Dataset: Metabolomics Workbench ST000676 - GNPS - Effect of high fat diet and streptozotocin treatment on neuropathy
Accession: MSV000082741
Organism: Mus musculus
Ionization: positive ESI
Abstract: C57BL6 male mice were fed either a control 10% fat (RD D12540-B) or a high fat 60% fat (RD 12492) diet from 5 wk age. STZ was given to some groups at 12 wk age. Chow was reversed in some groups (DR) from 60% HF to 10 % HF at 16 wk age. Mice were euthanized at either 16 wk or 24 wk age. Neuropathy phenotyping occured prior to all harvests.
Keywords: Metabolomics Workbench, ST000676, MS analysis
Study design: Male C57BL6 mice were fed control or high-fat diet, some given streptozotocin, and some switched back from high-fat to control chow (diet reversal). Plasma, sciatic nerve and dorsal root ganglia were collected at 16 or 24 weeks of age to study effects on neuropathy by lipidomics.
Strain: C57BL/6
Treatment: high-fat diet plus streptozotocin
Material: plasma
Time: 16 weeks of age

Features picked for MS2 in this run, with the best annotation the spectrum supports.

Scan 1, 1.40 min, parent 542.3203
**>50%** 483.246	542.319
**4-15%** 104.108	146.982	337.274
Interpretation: Composition C26H50NNaO7P+; not identified further.
Fragment ions: 542.319 precursor; 483.246 C23H41NaO7P+; 337.274 C21H37O3+; 146.982 C2H5NaO4P+; 104.108 C5H14NO+

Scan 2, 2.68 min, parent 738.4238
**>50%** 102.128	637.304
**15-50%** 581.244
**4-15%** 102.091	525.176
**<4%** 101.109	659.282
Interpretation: Unknown.

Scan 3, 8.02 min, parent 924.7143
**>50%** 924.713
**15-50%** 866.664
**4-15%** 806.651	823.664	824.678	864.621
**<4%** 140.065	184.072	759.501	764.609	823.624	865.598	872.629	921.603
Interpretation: No annotation.
